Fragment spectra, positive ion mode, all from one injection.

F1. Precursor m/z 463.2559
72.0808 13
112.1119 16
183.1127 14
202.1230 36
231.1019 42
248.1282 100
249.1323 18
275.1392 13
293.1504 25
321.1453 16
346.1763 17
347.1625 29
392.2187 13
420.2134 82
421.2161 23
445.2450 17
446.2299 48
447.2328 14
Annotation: Likely formula C23H34N4O6 ([M+H]+, ion C23H35N4O6+). Confidence 0.81. Observed at 221 s.
Peak formulas, by exact mass: m/z 72.0808 C4H10N+ | m/z 112.1119 C7H14N+ | m/z 183.1127 C9H15N2O2+ | m/z 202.1230 C13H16NO+ | m/z 231.1019 C14H15O3+ | m/z 248.1282 C14H18NO3+ | m/z 275.1392 C15H19N2O3+ (loss of C8H16N2O3) | m/z 293.1504 C15H21N2O4+ (loss of C8H14N2O2) | m/z 321.1453 C16H21N2O5+ (loss of C7H14N2O) | m/z 346.1763 C18H24N3O4+ (loss of C5H11NO2) | m/z 347.1625 C21H21N3O2+• | m/z 420.2134 C21H30N3O6+ (loss of C2H5N) | m/z 445.2450 C23H33N4O5+ (loss of H2O) | m/z 446.2299 C23H32N3O6+ (loss of NH3)

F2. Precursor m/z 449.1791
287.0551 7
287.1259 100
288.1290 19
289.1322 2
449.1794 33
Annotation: Likely formula C21H30O9 ([M+Na]+, ion C21H30NaO9+). Confidence 0.93. Observed at 230 s.
Peak formulas, by exact mass: m/z 287.1259 C15H20NaO4+ (loss of C6H10O5) | m/z 449.1794 precursor

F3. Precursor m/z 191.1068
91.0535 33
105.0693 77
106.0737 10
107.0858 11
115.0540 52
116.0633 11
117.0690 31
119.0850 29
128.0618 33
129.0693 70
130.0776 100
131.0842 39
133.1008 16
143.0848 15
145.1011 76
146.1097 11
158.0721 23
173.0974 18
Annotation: Likely formula C12H14O2 ([M+H]+, ion C12H15O2+). Confidence 0.94. Observed at 233 s.
Chance of each structure for C12H14O2 [M+H]+: 3,3,4,7-tetramethyl-2-benzofuran-1-one, Cc1ccc(C)c2c1C(=O)OC2(C)C, p=7% | 3,3,5,7-tetramethyl-2-benzofuran-1-one, Cc1cc(C)c2c(c1)C(C)(C)OC2=O, p=7% | Cc1ccc(C)c2c1CC(C)OC2=O (in silico), p=6% | something else, p=80%
Peak formulas, by exact mass: m/z 91.0535 C7H7+ (loss of C5H8O2) | m/z 105.0693 C8H9+ (loss of C4H6O2) | m/z 107.0858 C8H11+ (loss of C4H4O2) | m/z 115.0540 C9H7+ (loss of C3H8O2) | m/z 117.0690 C9H9+ (loss of C3H6O2) | m/z 119.0850 C9H11+ (loss of C3H4O2) | m/z 128.0618 C10H8+• | m/z 129.0693 C10H9+ (loss of C2H6O2) | m/z 130.0776 C10H10+• | m/z 133.1008 C10H13+ (loss of C2H2O2) | m/z 143.0848 C11H11+ (loss of CH4O2) | m/z 145.1011 C11H13+ (loss of CH2O2) | m/z 146.1097 C11H14+• | m/z 158.0721 C11H10O+•

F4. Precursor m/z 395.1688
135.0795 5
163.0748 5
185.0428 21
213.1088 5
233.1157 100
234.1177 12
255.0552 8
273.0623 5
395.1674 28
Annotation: Likely formula C18H28O8 ([M+Na]+, ion C18H28NaO8+). Confidence 0.97. Observed at 249 s.
Peak formulas, by exact mass: m/z 135.0795 C9H11O+ | m/z 163.0748 C10H11O2+ | m/z 213.1088 C9H18NaO4+ (loss of C9H10O4) | m/z 233.1157 C14H17O3+ (loss of C4H11NaO5) | m/z 395.1674 precursor

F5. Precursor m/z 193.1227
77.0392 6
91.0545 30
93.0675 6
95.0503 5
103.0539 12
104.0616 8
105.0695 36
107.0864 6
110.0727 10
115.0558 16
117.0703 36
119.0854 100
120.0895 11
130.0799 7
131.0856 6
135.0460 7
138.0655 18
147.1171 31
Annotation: Likely formula C12H16O2 ([M+H]+, ion C12H17O2+). Confidence 0.91. Observed at 249 s.
Peak formulas, by exact mass: m/z 77.0392 C6H5+ (loss of C6H12O2) | m/z 91.0545 C7H7+ (loss of C5H10O2) | m/z 103.0539 C8H7+ (loss of C4H10O2) | m/z 105.0695 C8H9+ (loss of C4H8O2) | m/z 117.0703 C9H9+ (loss of C3H8O2) | m/z 119.0854 C9H11+ (loss of C3H6O2) | m/z 131.0856 C10H11+ (loss of C2H6O2) | m/z 147.1171 C11H15+ (loss of CH2O2)

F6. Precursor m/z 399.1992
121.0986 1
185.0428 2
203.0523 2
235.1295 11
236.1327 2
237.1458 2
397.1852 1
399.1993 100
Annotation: Ion formula C18H32NaO8+; adduct and structure open. Confidence 0.90. Observed at 256 s.
Peak formulas, by exact mass: m/z 203.0523 C6H12NaO6+ (loss of C12H20O2) | m/z 235.1295 C12H20NaO3+ (loss of C6H12O5) | m/z 237.1458 C12H22NaO3+ (loss of C6H10O5) | m/z 399.1993 precursor

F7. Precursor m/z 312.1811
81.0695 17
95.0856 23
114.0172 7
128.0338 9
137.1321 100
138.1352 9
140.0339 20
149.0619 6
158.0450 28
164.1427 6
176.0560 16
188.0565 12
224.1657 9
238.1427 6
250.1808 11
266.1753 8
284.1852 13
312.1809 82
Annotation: Likely formula C16H25NO5 ([M+H]+, ion C16H26NO5+). Confidence 0.75. Observed at 259 s.
Peak formulas, by exact mass: m/z 81.0695 C6H9+ | m/z 95.0856 C7H11+ | m/z 128.0338 C5H6NO3+ (loss of C11H20O2) | m/z 137.1321 C10H17+ (loss of C6H9NO5) | m/z 140.0339 C6H6NO3+ (loss of C10H20O2) | m/z 158.0450 C6H8NO4+ (loss of C10H18O) | m/z 164.1427 C11H18N+ (loss of C5H8O5) | m/z 176.0560 C6H10NO5+ (loss of C10H16) | m/z 238.1427 C13H20NO3+ (loss of C3H6O2) | m/z 250.1808 C15H24NO2+ (loss of CH2O3) | m/z 266.1753 C15H24NO3+ (loss of CH2O2) | m/z 284.1852 C15H26NO4+ (loss of CO) | m/z 312.1809 precursor

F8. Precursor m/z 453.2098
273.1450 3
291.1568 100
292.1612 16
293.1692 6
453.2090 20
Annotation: Likely formula C21H34O9 ([M+Na]+, ion C21H34NaO9+). Confidence 0.95. Observed at 261 s.
Peak formulas, by exact mass: m/z 291.1568 C15H24NaO4+ (loss of C6H10O5) | m/z 453.2090 precursor

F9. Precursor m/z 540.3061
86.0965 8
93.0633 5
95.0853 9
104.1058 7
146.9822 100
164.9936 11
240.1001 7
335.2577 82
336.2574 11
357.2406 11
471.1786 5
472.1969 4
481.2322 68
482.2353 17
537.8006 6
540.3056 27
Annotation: Likely formula C26H48NO7P ([M+Na]+, ion C26H48NNaO7P+). Class: Glycerophospholipids. Confidence 0.98. Observed at 386 s.
Peak formulas, by exact mass: m/z 86.0965 C5H12N+ | m/z 95.0853 C7H11+ | m/z 104.1058 C5H14NO+ | m/z 146.9822 C2H5NaO4P+ | m/z 335.2577 C21H35O3+ | m/z 481.2322 C23H39NaO7P+ (loss of C3H9N) | m/z 540.3056 precursor

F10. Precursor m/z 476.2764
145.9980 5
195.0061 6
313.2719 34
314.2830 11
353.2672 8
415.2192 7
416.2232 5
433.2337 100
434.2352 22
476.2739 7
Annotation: Level 3: C21H44NO7P | [M+Na]+ | LPE 16:0 or isomer. The spectrum gives chain length, not branching or attachment site. Class: lysophosphatidylethanolamine. Observed at 419 s.
Peak formulas, by exact mass: m/z 145.9980 C2H6NNaO3P+ | m/z 313.2719 C19H37O3+ (loss of C2H7NNaO4P) | m/z 353.2672 C19H38NaO4+ (loss of C2H6NO3P) | m/z 415.2192 C19H37NaO6P+ (loss of C2H7NO) | m/z 433.2337 C19H39NaO7P+ (loss of C2H5N) | m/z 476.2739 precursor

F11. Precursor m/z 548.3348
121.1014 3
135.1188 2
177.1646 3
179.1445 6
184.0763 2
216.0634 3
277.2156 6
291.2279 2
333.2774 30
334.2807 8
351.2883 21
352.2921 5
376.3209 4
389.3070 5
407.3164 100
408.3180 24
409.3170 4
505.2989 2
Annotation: Ion formula C27H51NO8P+; adduct and structure open. Class: Glycerophospholipids. Confidence 0.99. Observed at 438 s.
Peak formulas, by exact mass: m/z 277.2156 C18H29O2+ | m/z 333.2774 C22H37O2+ | m/z 351.2883 C22H39O3+ (loss of C5H12NO5P) | m/z 376.3209 C24H42NO2+ (loss of C3H9O6P) | m/z 407.3164 C25H43O4+ (loss of C2H8NO4P)

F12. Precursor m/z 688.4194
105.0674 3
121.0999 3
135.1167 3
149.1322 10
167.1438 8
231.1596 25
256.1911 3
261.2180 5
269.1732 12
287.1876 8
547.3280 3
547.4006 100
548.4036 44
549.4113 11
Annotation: Ion formula C35H63NO10P+; adduct and structure open. Confidence 0.94. Observed at 452 s.
Peak formulas, by exact mass: m/z 149.1322 C11H17+ | m/z 231.1596 C12H23O4+ | m/z 269.1732 C15H25O4+ | m/z 547.4006 C33H55O6+ (loss of C2H8NO4P) | m/z 549.4113 C33H57O6+ (loss of C2H6NO4P)

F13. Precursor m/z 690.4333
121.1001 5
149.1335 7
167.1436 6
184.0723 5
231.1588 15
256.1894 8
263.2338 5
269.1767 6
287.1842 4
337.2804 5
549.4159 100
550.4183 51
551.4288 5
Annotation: Ion formula C35H65NO10P+; adduct and structure open. Class: Glycerophospholipids. Confidence 0.97. Observed at 472 s.
Peak formulas, by exact mass: m/z 121.1001 C9H13+ | m/z 167.1436 C11H19O+ | m/z 184.0723 C5H15NO4P+ | m/z 231.1588 C12H23O4+ | m/z 256.1894 C14H26NO3+ | m/z 287.1842 C15H27O5+ | m/z 549.4159 C33H57O6+ (loss of C2H8NO4P) | m/z 551.4288 C33H59O6+ (loss of C2H6NO4P)

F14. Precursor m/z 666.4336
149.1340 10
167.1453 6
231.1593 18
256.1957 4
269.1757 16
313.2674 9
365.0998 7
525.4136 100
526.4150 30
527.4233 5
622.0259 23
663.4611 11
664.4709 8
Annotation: Ion formula C33H65NO10P+; adduct and structure open. Confidence 0.99. Observed at 489 s.
Peak formulas, by exact mass: m/z 231.1593 C12H23O4+ | m/z 269.1757 C15H25O4+ | m/z 525.4136 C31H57O6+ (loss of C2H8NO4P) | m/z 527.4233 C31H60O4P+ (loss of C2H5NO6)

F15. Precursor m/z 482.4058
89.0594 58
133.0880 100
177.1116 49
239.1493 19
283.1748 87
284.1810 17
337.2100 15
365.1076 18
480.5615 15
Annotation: Ion formula C25H56NO7+; adduct and structure open. Confidence 0.93. Observed at 490 s.
Peak formulas, by exact mass: m/z 239.1493 C10H23O6+ | m/z 283.1748 C12H27O7+ (loss of C13H29N)

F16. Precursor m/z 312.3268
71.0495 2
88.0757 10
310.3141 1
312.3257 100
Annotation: Ion formula C20H42NO+; adduct and structure open. Confidence 0.98. Observed at 565 s.
Peak formulas, by exact mass: m/z 71.0495 C4H7O+ | m/z 88.0757 C4H10NO+ | m/z 312.3257 precursor

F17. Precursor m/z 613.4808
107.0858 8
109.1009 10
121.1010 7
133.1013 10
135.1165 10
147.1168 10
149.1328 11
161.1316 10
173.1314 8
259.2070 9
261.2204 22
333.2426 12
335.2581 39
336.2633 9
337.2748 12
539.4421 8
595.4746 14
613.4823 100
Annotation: Likely formula C39H64O5 ([M+H]+, ion C39H65O5+). Class: Glycerolipids. Confidence 0.97. Observed at 576 s.
Peak formulas, by exact mass: m/z 107.0858 C8H11+ | m/z 109.1009 C8H13+ | m/z 121.1010 C9H13+ | m/z 133.1013 C10H13+ | m/z 135.1165 C10H15+ | m/z 147.1168 C11H15+ | m/z 149.1328 C11H17+ | m/z 161.1316 C12H17+ | m/z 173.1314 C13H17+ | m/z 261.2204 C18H29O+ | m/z 333.2426 C21H33O3+ | m/z 335.2581 C21H35O3+ | m/z 337.2748 C21H37O3+ | m/z 613.4823 precursor

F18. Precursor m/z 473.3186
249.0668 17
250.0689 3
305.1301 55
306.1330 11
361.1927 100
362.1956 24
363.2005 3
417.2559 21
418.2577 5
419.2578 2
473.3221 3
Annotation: Likely formula C29H45O3P ([M+H]+, ion C29H46O3P+). Confidence 0.94. Observed at 588 s.
Chance of each structure for C29H45O3P [M+H]+: CC(C)(C)c1ccc(OP(C)(=O)Oc2ccc(C(C)(C)C)cc2C(C)(C)C)c(C(C)(C)C)c1, p=25% | bis(2,4-ditert-butylphenyl) methyl phosphite, COP(Oc1ccc(C(C)(C)C)cc1C(C)(C)C)Oc1ccc(C(C)(C)C)cc1C(C)(C)C, p=14% | Cc1cc(C(C)(C)C)c(OP(O)Oc2ccc(C(C)(C)C)cc2C(C)(C)C)c(C(C)(C)C)c1, p=11% | something else, p=50%
Peak formulas, by exact mass: m/z 249.0668 C13H14O3P+ | m/z 305.1301 C17H22O3P+ (loss of C12H24) | m/z 361.1927 C21H30O3P+ (loss of C8H16) | m/z 417.2559 C25H38O3P+ (loss of C4H8) | m/z 473.3221 precursor

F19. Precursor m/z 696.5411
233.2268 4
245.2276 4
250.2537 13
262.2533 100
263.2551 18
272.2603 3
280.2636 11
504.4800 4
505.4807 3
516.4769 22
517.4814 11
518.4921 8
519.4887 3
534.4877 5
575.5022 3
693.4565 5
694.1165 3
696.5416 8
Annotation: Likely formula C40H73NO8 ([M+H]+, ion C40H74NO8+). Class: Sphingolipids. Confidence 0.98. Observed at 598 s.
Peak formulas, by exact mass: m/z 250.2537 C17H32N+ | m/z 262.2533 C18H32N+ | m/z 280.2636 C18H34NO+ | m/z 516.4769 C34H62NO2+ (loss of C6H12O6) | m/z 517.4814 C31H65O5+ (loss of C9H9NO3) | m/z 518.4921 C34H64NO2+ (loss of C6H10O6) | m/z 534.4877 C34H64NO3+ (loss of C6H10O5) | m/z 696.5416 precursor

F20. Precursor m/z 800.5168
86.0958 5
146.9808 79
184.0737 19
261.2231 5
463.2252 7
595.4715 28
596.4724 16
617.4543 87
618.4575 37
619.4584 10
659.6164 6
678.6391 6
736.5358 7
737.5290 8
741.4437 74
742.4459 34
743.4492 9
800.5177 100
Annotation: Likely formula C44H76NO8P ([M+Na]+, ion C44H76NNaO8P+). Confidence 0.97. Observed at 600 s.
Peak formulas, by exact mass: m/z 86.0958 C5H12N+ | m/z 146.9808 C2H5NaO4P+ | m/z 463.2252 C25H36O6P+ | m/z 741.4437 C41H67NaO8P+ (loss of C3H9N) | m/z 800.5177 precursor

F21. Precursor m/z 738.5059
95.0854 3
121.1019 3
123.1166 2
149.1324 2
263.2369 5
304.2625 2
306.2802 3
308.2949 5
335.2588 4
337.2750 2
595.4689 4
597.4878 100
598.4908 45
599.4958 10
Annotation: phosphatidylethanolamine; PE 36:5; C41H72NO8P; [M+H]+. Observed at 606 s.
Peak formulas, by exact mass: m/z 263.2369 C18H31O+ | m/z 308.2949 C20H38NO+ | m/z 597.4878 C39H65O4+ (loss of C2H8NO4P)

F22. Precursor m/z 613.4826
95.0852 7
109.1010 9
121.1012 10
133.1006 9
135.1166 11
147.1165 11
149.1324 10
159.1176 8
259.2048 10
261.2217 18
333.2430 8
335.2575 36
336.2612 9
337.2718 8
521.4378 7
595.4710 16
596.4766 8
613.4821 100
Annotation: Likely formula C39H64O5 ([M+H]+, ion C39H65O5+). Class: Glycerolipids. Confidence 0.95. Observed at 610 s.
Peak formulas, by exact mass: m/z 95.0852 C7H11+ | m/z 109.1010 C8H13+ | m/z 121.1012 C9H13+ | m/z 133.1006 C10H13+ | m/z 135.1166 C10H15+ | m/z 147.1165 C11H15+ | m/z 149.1324 C11H17+ | m/z 259.2048 C18H27O+ | m/z 261.2217 C18H29O+ | m/z 333.2430 C21H33O3+ | m/z 335.2575 C21H35O3+ | m/z 337.2718 C21H37O3+ | m/z 595.4710 C39H63O4+ (loss of H2O) | m/z 596.4766 C39H64O4+• | m/z 613.4821 precursor

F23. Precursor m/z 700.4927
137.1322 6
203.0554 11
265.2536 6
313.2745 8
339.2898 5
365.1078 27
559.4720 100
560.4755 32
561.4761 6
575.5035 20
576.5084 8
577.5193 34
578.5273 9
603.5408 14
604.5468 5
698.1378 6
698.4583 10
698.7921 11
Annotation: PE 33:3, C38H70NO8P, [M+H]+; phosphatidylethanolamine by its class-specific fragments. Observed at 619 s.
Peak formulas, by exact mass: m/z 137.1322 C10H17+ | m/z 313.2745 C19H37O3+ | m/z 339.2898 C21H39O3+ | m/z 559.4720 C36H63O4+ (loss of C2H8NO4P) | m/z 575.5035 C37H67O4+ (loss of CH4NO4P) | m/z 577.5193 C37H69O4+ (loss of CH2NO4P)

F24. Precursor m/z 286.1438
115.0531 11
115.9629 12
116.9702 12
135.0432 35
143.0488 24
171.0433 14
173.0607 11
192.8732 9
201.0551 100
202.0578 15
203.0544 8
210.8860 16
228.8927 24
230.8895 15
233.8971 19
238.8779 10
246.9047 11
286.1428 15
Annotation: Ion formula C17H20NO3+; adduct and structure open. Confidence 1.00. Observed at 621 s.
Peak formulas, by exact mass: m/z 115.0531 C9H7+ (loss of C8H13NO3) | m/z 135.0432 C8H7O2+ (loss of C9H13NO) | m/z 143.0488 C10H7O+ (loss of C7H13NO2) | m/z 171.0433 C11H7O2+ (loss of C6H13NO) | m/z 201.0551 C12H9O3+ (loss of C5H11N) | m/z 286.1428 precursor

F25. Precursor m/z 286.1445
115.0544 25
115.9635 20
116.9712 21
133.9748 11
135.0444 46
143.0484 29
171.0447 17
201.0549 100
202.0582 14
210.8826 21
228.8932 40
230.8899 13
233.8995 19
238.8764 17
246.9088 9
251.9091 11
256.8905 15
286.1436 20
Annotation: Ion formula C17H20NO3+; adduct and structure open. Class: Benzodioxoles. Confidence 1.00. Observed at 653 s.
Peak formulas, by exact mass: m/z 115.0544 C9H7+ (loss of C8H13NO3) | m/z 135.0444 C8H7O2+ (loss of C9H13NO) | m/z 143.0484 C10H7O+ (loss of C7H13NO2) | m/z 171.0447 C11H7O2+ (loss of C6H13NO) | m/z 201.0549 C12H9O3+ (loss of C5H11N) | m/z 286.1436 precursor

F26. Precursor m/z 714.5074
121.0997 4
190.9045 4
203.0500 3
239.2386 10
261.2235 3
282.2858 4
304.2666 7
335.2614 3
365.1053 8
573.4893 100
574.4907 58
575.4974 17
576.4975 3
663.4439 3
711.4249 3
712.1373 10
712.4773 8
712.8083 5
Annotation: phosphatidylethanolamine; PE 34:3; C39H72NO8P; [M+H]+. Observed at 653 s.
Peak formulas, by exact mass: m/z 573.4893 C37H65O4+ (loss of C2H8NO4P)

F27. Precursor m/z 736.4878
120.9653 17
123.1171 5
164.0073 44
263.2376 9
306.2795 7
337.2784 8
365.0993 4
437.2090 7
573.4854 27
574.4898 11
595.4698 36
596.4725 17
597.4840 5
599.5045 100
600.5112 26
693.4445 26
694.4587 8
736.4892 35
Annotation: Likely formula C39H72NO8P ([M+Na]+, ion C39H72NNaO8P+). Class: Glycerophospholipids. Confidence 0.97. Observed at 660 s.
Peak formulas, by exact mass: m/z 123.1171 C9H15+ | m/z 164.0073 C2H8NNaO4P+ | m/z 263.2376 C18H31O+ | m/z 306.2795 C20H36NO+ | m/z 693.4445 C37H67NaO8P+ (loss of C2H5N) | m/z 736.4892 precursor

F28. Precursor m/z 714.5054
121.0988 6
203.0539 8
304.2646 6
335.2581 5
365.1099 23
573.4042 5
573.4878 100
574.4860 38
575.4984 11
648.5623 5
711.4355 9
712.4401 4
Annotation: phosphatidylethanolamine; PE 34:3; C39H72NO8P; [M+H]+. Observed at 693 s.
Peak formulas, by exact mass: m/z 335.2581 C21H35O3+ | m/z 573.4878 C37H65O4+ (loss of C2H8NO4P)

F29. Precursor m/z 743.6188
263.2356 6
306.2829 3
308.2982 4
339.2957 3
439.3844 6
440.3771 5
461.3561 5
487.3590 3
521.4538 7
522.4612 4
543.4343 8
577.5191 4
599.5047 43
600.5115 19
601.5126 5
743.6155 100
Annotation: Best ion formula, uncertain: C47H83O6+. Observed at 785 s.
Peak formulas, by exact mass: m/z 263.2356 C18H31O+ | m/z 521.4538 C33H61O4+ | m/z 577.5191 C37H69O4+ (loss of C10H14O2) | m/z 599.5047 C39H67O4+ (loss of C8H16O2) | m/z 600.5115 C39H68O4+• | m/z 743.6155 precursor

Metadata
Source given for the study: food metagenome
MS platform: maXis
Preparation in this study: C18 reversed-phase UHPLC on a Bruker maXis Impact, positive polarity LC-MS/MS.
Sample metadata: method: maXis Impact C18 RP-UHPLC positive mode; setting: food; material: nectarine
Project: GFOP CMI workshop test data
Keywords: CMI workshop
MassIVE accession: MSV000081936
